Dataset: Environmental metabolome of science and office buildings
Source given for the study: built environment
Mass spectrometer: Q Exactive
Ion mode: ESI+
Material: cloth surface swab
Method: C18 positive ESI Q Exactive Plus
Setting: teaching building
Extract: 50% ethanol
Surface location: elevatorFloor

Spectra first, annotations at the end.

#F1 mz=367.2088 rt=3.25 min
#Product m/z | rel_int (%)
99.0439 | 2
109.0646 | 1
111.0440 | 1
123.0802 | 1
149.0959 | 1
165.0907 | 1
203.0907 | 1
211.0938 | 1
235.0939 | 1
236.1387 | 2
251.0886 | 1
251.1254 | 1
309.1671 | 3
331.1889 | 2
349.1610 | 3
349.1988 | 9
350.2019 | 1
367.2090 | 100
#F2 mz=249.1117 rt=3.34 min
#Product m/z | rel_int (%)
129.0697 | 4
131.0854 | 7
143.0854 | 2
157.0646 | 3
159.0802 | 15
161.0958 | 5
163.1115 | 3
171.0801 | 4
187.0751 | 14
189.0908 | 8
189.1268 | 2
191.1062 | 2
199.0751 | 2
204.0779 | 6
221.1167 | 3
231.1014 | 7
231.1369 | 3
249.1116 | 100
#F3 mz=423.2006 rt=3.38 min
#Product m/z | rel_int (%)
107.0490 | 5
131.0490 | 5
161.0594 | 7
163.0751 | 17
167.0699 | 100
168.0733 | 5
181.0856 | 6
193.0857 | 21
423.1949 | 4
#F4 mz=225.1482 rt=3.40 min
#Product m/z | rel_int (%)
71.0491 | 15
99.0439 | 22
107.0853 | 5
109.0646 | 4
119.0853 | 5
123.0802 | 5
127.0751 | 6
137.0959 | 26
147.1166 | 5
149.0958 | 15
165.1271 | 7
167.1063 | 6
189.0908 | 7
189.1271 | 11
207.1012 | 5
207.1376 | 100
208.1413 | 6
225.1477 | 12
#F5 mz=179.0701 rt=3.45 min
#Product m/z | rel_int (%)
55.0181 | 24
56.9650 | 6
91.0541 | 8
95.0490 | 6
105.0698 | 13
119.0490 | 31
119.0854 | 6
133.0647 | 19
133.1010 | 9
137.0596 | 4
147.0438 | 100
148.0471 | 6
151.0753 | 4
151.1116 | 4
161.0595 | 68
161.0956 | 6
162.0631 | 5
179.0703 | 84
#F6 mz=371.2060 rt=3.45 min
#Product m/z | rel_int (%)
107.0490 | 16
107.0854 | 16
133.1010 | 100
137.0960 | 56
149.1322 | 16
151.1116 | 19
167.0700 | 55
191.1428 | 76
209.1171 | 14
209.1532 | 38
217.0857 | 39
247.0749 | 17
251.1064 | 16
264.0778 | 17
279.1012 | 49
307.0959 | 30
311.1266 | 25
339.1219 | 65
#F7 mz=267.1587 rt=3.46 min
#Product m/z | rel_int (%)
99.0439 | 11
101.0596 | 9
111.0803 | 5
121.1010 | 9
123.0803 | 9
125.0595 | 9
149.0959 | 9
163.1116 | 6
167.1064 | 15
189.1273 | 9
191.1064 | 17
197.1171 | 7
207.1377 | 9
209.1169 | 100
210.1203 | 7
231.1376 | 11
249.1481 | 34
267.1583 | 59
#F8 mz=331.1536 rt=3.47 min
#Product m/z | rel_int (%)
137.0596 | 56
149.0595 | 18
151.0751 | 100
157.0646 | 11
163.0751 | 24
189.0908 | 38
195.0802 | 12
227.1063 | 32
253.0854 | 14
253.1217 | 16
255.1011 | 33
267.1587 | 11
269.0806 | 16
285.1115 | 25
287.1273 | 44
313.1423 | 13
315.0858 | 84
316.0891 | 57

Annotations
F1 (367.2088): Ion C18H32NaO6+, likely [M+Na]+ of C18H32O6; structure open.
Fragment ions: 99.0439: C5H7O2+; 109.0646: C7H9O+; 111.0440: C6H7O2+; 123.0802: C8H11O+; 149.0959: C10H13O+; 165.0907: C10H13O2+; 203.0907: C9H15O5+ (loss of C9H17NaO); 211.0938: C9H16NaO4+ (loss of C9H16O2); 235.0939: C11H16NaO4+ (loss of C7H16O2); 251.0886: C11H16NaO5+ (loss of C7H16O); 251.1254: C12H20NaO4+ (loss of C6H12O2); 309.1671: C15H26NaO5+ (loss of C3H6O); 349.1988: C18H30NaO5+ (loss of H2O); 367.2090: C18H32NaO6+ (precursor)
F2 (249.1117): Ion formula C14H17O4+; adduct and structure open.
Fragment ions: 129.0697: C10H9+ (loss of C4H8O4); 131.0854: C10H11+ (loss of C4H6O4); 143.0854: C11H11+ (loss of C3H6O4); 157.0646: C11H9O+ (loss of C3H8O3); 159.0802: C11H11O+ (loss of C3H6O3); 161.0958: C11H13O+ (loss of C3H4O3); 163.1115: C11H15O+ (loss of C3H2O3); 171.0801: C12H11O+ (loss of C2H6O3); 187.0751: C12H11O2+ (loss of C2H6O2); 189.0908: C12H13O2+ (loss of C2H4O2); 191.1062: C12H15O2+ (loss of C2H2O2); 199.0751: C13H11O2+ (loss of CH6O2); 204.0779: C12H12O3+•; 221.1167: C13H17O3+ (loss of CO); 231.1014: C14H15O3+ (loss of H2O); 249.1116: C14H17O4+ (precursor)
F3 (423.2006): Ion formula C22H31O8+; adduct and structure open. Possibly formed in the source.
Fragment ions: 107.0490: C7H7O+; 131.0490: C9H7O+; 161.0594: C10H9O2+; 163.0751: C10H11O2+; 167.0699: C9H11O3+; 181.0856: C10H13O3+; 193.0857: C11H13O3+
F4 (225.1482): Ion formula C13H21O3+; adduct and structure open.
Fragment ions: 71.0491: C4H7O+ (loss of C9H14O2); 99.0439: C5H7O2+ (loss of C8H14O); 107.0853: C8H11+ (loss of C5H10O3); 109.0646: C7H9O+ (loss of C6H12O2); 119.0853: C9H11+ (loss of C4H10O3); 123.0802: C8H11O+ (loss of C5H10O2); 127.0751: C7H11O2+ (loss of C6H10O); 137.0959: C9H13O+ (loss of C4H8O2); 147.1166: C11H15+ (loss of C2H6O3); 149.0958: C10H13O+ (loss of C3H8O2); 165.1271: C11H17O+ (loss of C2H4O2); 167.1063: C10H15O2+ (loss of C3H6O); 189.1271: C13H17O+ (loss of 2 H2O); 207.1376: C13H19O2+ (loss of H2O); 225.1477: C13H21O3+ (precursor)
F5 (179.0701): Putatively Coniferyl aldehyde (C10H10O3, [M+H]+): COc1cc(C=CC=O)ccc1O. Compound class: Benzenoids / Phenols.
Fragment ions: 55.0181: C3H3O+ (loss of C7H8O2); 91.0541: C7H7+ benzyl/tropylium; 95.0490: C6H7O+ (loss of C4H4O2); 105.0698: C8H9+ (loss of C2H2O3); 119.0490: C8H7O+ (loss of C2H4O2); 133.0647: C9H9O+ (loss of CH2O2); 137.0596: C8H9O2+ (loss of C2H2O); 147.0438: C9H7O2+ coumaroyl acylium; 151.0753: C9H11O2+ (loss of CO); 161.0595: C10H9O2+ (loss of H2O); 179.0703: C10H11O3+ (precursor)
F6 (371.2060): Ion formula C19H31O7+; adduct and structure open.
Fragment ions: 107.0490: C7H7O+; 107.0854: C8H11+; 133.1010: C10H13+; 137.0960: C9H13O+; 149.1322: C11H17+; 151.1116: C10H15O+; 167.0700: C9H11O3+; 191.1428: C13H19O+ (loss of C6H12O6); 209.1171: C12H17O3+ (loss of C7H14O4); 209.1532: C13H21O2+ (loss of C6H10O5)
F7 (267.1587): Ion formula C15H23O4+; adduct and structure open.
Fragment ions: 99.0439: C5H7O2+ (loss of C10H16O2); 101.0596: C5H9O2+ (loss of C10H14O2); 111.0803: C7H11O+ (loss of C8H12O3); 121.1010: C9H13+ (loss of C6H10O4); 123.0803: C8H11O+ (loss of C7H12O3); 125.0595: C7H9O2+ (loss of C8H14O2); 149.0959: C10H13O+ (loss of C5H10O3); 163.1116: C11H15O+ (loss of C4H8O3); 167.1064: C10H15O2+ (loss of C5H8O2); 189.1273: C13H17O+ (loss of C2H6O3); 191.1064: C12H15O2+ (loss of C3H8O2); 197.1171: C11H17O3+ (loss of C4H6O); 207.1377: C13H19O2+ (loss of C2H4O2); 209.1169: C12H17O3+ (loss of C3H6O); 231.1376: C15H19O2+ (loss of 2 H2O); 249.1481: C15H21O3+ (loss of H2O); 267.1583: C15H23O4+ (precursor)
F8 (331.1536): Ion C19H23O5+, likely [M+H]+ of C19H22O5; structure open.
Fragment ions: 137.0596: C8H9O2+ (loss of C11H14O3); 149.0595: C9H9O2+ (loss of C10H14O3); 151.0751: C9H11O2+ (loss of C10H12O3); 157.0646: C11H9O+ (loss of C8H14O4); 163.0751: C10H11O2+ (loss of C9H12O3); 189.0908: C12H13O2+ (loss of C7H10O3); 195.0802: C14H11O+ (loss of C5H12O4); 227.1063: C15H15O2+ (loss of C4H8O3); 253.0854: C16H13O3+ (loss of C3H10O2); 253.1217: C17H17O2+ (loss of C2H6O3); 255.1011: C16H15O3+ (loss of C3H8O2); 269.0806: C16H13O4+ (loss of C3H10O); 285.1115: C17H17O4+ (loss of C2H6O); 287.1273: C17H19O4+ (loss of C2H4O); 313.1423: C19H21O4+ (loss of H2O)
